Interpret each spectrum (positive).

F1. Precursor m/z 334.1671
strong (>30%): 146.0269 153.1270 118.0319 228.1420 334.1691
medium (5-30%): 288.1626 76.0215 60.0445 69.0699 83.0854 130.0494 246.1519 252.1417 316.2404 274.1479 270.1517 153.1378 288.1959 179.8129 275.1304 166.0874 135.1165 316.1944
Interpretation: Ion C15H28NO5S+, likely [M+H]+ of C15H27NO5S; structure open. Observed at 810 s.
Ranked candidates for C15H27NO5S [M+H]+: CCCCCCCC(CC(=O)O)SCC(NC(C)=O)C(=O)O (in silico) (0.11); CCCCCCCC(O)CC(=O)SCC(NC(C)=O)C(=O)O (in silico) (0.04); not listed (0.85)
Peaks: 334.1691: precursor; 288.1626: C14H26NO3S+ (loss of CH2O2); 275.1304: C13H23O4S+ (loss of C2H5NO); 270.1517: C14H24NO2S+ (loss of CH2O2 + H2O); 252.1417: C14H22NOS+ (loss of CH6O4); 246.1519: C12H24NO2S+ (loss of C3H4O3); 228.1420: C12H22NOS+ (loss of C3H6O4); 153.1270: C10H17O+ (loss of C5H11NO4S); 146.0269: C5H8NO2S+ (loss of C10H20O3); 135.1165: C10H15+ (loss of C5H13NO5S); 130.0494: C5H8NO3+; 118.0319: C4H8NOS+; 83.0854: C6H11+; 76.0215: C2H6NS+; 69.0699: C5H9+; 60.0445: C2H6NO+

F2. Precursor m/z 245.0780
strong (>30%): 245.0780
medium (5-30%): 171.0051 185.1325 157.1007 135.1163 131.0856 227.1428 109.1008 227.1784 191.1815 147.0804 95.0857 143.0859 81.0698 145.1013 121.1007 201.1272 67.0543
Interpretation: The ion is C12H14NaO4+. Observed at 812 s.
Ranked candidates for C12H14O4 [M+Na]+: Monobutyl phthalate, CCCCOC(=O)c1ccccc1C(=O)O (0.18); dimecrotic acid, COc1ccc(C(C)=CC(=O)O)c(OC)c1 (0.07); not listed (0.75)
Peaks: 245.0780: precursor; 147.0804: C10H11O+ (loss of C2H3NaO3); 143.0859: C11H11+ (loss of CH3NaO4); 131.0856: C10H11+ (loss of C2H3NaO4); 121.1007: C9H13+ (loss of C3HNaO4); 109.1008: C8H13+ (loss of C4HNaO4); 95.0857: C7H11+ (loss of C5H3NaO4); 81.0698: C6H9+ (loss of C6H5NaO4); 67.0543: C5H7+ (loss of C7H7NaO4)

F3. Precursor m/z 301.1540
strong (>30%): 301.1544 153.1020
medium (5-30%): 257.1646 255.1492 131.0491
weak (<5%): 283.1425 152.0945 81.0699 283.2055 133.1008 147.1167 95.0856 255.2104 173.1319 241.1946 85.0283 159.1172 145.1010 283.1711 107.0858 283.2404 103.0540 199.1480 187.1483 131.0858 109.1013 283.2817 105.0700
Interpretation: Ion C17H21N2O3+, likely [M+H]+ of C17H20N2O3; structure open. Observed at 815 s.
Peaks: 301.1544: precursor; 257.1646: C16H21N2O+ (loss of CO2); 255.1492: C16H19N2O+ (loss of CH2O2); 199.1480: C15H19+ (loss of C2H2N2O3); 187.1483: C14H19+ (loss of C3H2N2O3); 173.1319: C13H17+ (loss of C4H4N2O3); 159.1172: C12H15+ (loss of C5H6N2O3); 153.1020: C8H13N2O+ (loss of C9H8O2); 152.0945: C8H12N2O+•; 147.1167: C11H15+ (loss of C6H6N2O3); 145.1010: C11H13+ (loss of C6H8N2O3); 133.1008: C10H13+ (loss of C7H8N2O3); 131.0858: C10H11+ (loss of C7H10N2O3); 131.0491: C9H7O+ (loss of C8H14N2O2); 109.1013: C8H13+ (loss of C9H8N2O3); 107.0858: C8H11+ (loss of C9H10N2O3); 103.0540: C8H7+ (loss of C9H14N2O3); 95.0856: C7H11+; 85.0283: C4H5O2+; 81.0699: C6H9+

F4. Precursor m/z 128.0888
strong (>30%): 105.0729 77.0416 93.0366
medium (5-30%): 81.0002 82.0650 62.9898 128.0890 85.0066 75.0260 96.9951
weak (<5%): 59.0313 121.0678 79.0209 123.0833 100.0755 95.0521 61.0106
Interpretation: Not annotated. Observed at 816 s.

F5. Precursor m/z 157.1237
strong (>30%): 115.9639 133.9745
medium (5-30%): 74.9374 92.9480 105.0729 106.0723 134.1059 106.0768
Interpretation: Unknown. Observed at 818 s.

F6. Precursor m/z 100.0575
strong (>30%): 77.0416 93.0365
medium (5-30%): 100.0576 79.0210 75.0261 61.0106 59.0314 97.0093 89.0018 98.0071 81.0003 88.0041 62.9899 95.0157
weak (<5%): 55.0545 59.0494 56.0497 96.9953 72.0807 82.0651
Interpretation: Unassigned. Observed at 818 s.

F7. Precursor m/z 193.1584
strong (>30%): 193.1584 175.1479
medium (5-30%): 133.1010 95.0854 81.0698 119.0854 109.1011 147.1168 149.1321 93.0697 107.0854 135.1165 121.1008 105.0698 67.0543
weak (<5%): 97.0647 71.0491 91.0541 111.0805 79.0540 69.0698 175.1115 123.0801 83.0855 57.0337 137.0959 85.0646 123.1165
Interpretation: The ion is C13H21O+. Observed at 819 s.
Peaks: 193.1584: precursor; 175.1479: C13H19+ (loss of H2O); 149.1321: C11H17+ (loss of C2H4O); 147.1168: C11H15+ (loss of C2H6O); 137.0959: C9H13O+ (loss of C4H8); 135.1165: C10H15+ (loss of C3H6O); 133.1010: C10H13+ (loss of C3H8O); 123.1165: C9H15+ (loss of C4H6O); 123.0801: C8H11O+ (loss of C5H10); 121.1008: C9H13+ (loss of C4H8O); 119.0854: C9H11+ (loss of C4H10O); 111.0805: C7H11O+ (loss of C6H10); 109.1011: C8H13+ (loss of C5H8O); 107.0854: C8H11+ (loss of C5H10O); 105.0698: C8H9+ (loss of C5H12O); 97.0647: C6H9O+ (loss of C7H12); 95.0854: C7H11+ (loss of C6H10O); 93.0697: C7H9+ (loss of C6H12O); 91.0541: C7H7+ (loss of C6H14O); 85.0646: C5H9O+ (loss of C8H12); 83.0855: C6H11+ (loss of C7H10O); 81.0698: C6H9+ (loss of C7H12O); 79.0540: C6H7+ (loss of C7H14O); 71.0491: C4H7O+ (loss of C9H14); 69.0698: C5H9+ (loss of C8H12O); 67.0543: C5H7+ (loss of C8H14O); 57.0337: C3H5O+ (loss of C10H16)

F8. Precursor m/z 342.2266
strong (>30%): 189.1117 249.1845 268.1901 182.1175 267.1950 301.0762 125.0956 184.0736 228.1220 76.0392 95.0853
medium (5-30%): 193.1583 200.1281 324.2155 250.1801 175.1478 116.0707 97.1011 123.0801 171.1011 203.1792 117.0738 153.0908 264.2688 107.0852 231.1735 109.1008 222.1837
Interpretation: Ion C18H32NO5+; neutral C18H31NO5, RDBE 4; structure open. Observed at 821 s.
Peaks: 324.2155: C18H30NO4+ (loss of H2O); 268.1901: C15H26NO3+ (loss of C3H6O2); 267.1950: C16H27O3+ (loss of C2H5NO2); 250.1801: C15H24NO2+ (loss of C3H8O3); 249.1845: C16H25O2+ (loss of C2H7NO3); 231.1735: C16H23O+ (loss of C2H9NO4); 228.1220: C11H18NO4+ (loss of C7H14O); 203.1792: C15H23+ (loss of C3H9NO5); 200.1281: C10H18NO3+ (loss of C8H14O2); 193.1583: C13H21O+ (loss of C5H11NO4); 189.1117: C9H17O4+ (loss of C9H15NO); 184.0736: C9H12O4+•; 182.1175: C10H16NO2+ (loss of C8H16O3); 175.1478: C13H19+ (loss of C5H13NO5); 171.1011: C9H15O3+ (loss of C9H17NO2); 153.0908: C9H13O2+ (loss of C9H19NO3); 125.0956: C8H13O+; 123.0801: C8H11O+; 116.0707: C5H10NO2+; 109.1008: C8H13+; 107.0852: C8H11+; 97.1011: C7H13+; 95.0853: C7H11+; 76.0392: C2H6NO2+

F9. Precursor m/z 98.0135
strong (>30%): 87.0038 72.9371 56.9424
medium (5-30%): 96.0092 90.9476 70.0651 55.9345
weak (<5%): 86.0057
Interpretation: Unassigned. Observed at 822 s.

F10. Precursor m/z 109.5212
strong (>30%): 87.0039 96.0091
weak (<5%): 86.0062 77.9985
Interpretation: No confident match or formula. Observed at 824 s.

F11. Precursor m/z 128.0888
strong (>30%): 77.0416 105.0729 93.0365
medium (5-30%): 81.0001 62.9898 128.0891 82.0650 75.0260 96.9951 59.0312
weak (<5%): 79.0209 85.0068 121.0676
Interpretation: Unassigned. Observed at 824 s.

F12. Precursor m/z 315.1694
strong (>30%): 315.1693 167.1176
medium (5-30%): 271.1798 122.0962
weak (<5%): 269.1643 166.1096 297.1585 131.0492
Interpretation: Ion C18H23N2O3+, likely [M+H]+ of C18H22N2O3; structure open. Observed at 826 s.
Peaks: 315.1693: precursor; 297.1585: C18H21N2O2+ (loss of H2O); 271.1798: C17H23N2O+ (loss of CO2); 269.1643: C17H21N2O+ (loss of CH2O2); 167.1176: C9H15N2O+ (loss of C9H8O2); 131.0492: C9H7O+ (loss of C9H16N2O2); 122.0962: C8H12N+ (loss of C10H11NO3)

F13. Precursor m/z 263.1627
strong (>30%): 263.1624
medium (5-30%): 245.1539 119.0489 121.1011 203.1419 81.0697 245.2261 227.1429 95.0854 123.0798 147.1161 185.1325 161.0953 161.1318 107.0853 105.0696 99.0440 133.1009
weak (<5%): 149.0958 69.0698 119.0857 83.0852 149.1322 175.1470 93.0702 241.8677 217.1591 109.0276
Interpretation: The ion is C16H23O3+. Observed at 828 s.
Ranked candidates for C16H24O4 [M+H-H2O]+: CC1CCCC=CC2CC(O)CC2C(O)C=CC(=O)O1 (0.27); not listed (0.73)
Peaks: 263.1624: precursor; 245.1539: C16H21O2+ (loss of H2O); 227.1429: C16H19O+ (loss of 2 H2O); 217.1591: C15H21O+ (loss of CH2O2); 203.1419: C14H19O+ (loss of C2H4O2); 185.1325: C14H17+ (loss of C2H6O3); 175.1470: C13H19+ (loss of C3H4O3); 161.1318: C12H17+ (loss of C4H6O3); 161.0953: C11H13O+ (loss of C5H10O2); 149.1322: C11H17+ (loss of C5H6O3); 149.0958: C10H13O+ (loss of C6H10O2); 147.1161: C11H15+ (loss of C5H8O3); 133.1009: C10H13+ (loss of C6H10O3); 123.0798: C8H11O+ (loss of C8H12O2); 121.1011: C9H13+ (loss of C7H10O3); 119.0857: C9H11+ (loss of C7H12O3); 119.0489: C8H7O+ (loss of C8H16O2); 109.0276: C6H5O2+ (loss of C10H18O); 107.0853: C8H11+ (loss of C8H12O3); 105.0696: C8H9+ (loss of C8H14O3); 99.0440: C5H7O2+ (loss of C11H16O); 95.0854: C7H11+ (loss of C9H12O3); 93.0702: C7H9+ (loss of C9H14O3); 83.0852: C6H11+ (loss of C10H12O3); 81.0697: C6H9+ (loss of C10H14O3); 69.0698: C5H9+ (loss of C11H14O3)

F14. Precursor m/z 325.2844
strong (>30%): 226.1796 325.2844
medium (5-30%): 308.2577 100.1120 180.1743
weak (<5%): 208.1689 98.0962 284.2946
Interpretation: The ion is C19H37N2O2+. Observed at 828 s.
Peaks: 325.2844: precursor; 308.2577: C19H34NO2+ (loss of NH3); 226.1796: C13H24NO2+ (loss of C6H13N); 208.1689: C13H22NO+ (loss of C6H15NO); 180.1743: C12H22N+ (loss of C7H15NO2); 100.1120: C6H14N+

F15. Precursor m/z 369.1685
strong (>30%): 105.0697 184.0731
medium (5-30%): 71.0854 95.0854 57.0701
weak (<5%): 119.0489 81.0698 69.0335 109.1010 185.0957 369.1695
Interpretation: The ion is best explained as C22H25O5+. Observed at 829 s.
Peaks: 369.1695: precursor; 184.0731: C9H12O4+•; 119.0489: C8H7O+; 105.0697: C8H9+; 95.0854: C7H11+; 81.0698: C6H9+; 71.0854: C5H11+; 57.0701: C4H9+

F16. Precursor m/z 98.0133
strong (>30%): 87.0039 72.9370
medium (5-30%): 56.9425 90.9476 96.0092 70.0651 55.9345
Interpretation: No confident match or formula. Observed at 830 s.

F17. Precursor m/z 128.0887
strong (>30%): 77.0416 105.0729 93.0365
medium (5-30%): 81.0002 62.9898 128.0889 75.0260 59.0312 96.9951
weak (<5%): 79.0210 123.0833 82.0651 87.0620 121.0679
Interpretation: Unassigned. Observed at 832 s.

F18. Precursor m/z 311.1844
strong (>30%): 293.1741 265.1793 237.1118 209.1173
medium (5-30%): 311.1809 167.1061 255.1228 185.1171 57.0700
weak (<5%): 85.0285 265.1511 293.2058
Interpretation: The ion is C17H27O5+. Observed at 838 s.
Peaks: 293.1741: C17H25O4+ (loss of H2O); 265.1793: C16H25O3+ (loss of CH2O2); 255.1228: C13H19O5+ (loss of C4H8); 237.1118: C13H17O4+ (loss of C4H10O); 209.1173: C12H17O3+ (loss of C5H10O2); 185.1171: C10H17O3+ (loss of C7H10O2); 167.1061: C10H15O2+ (loss of C7H12O3); 57.0700: C4H9+

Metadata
Organism: Homo sapiens
Preparation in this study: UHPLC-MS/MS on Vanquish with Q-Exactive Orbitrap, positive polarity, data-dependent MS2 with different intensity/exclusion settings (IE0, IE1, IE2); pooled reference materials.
Treatment: smokers
Method: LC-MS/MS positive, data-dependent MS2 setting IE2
Material: urine
Title: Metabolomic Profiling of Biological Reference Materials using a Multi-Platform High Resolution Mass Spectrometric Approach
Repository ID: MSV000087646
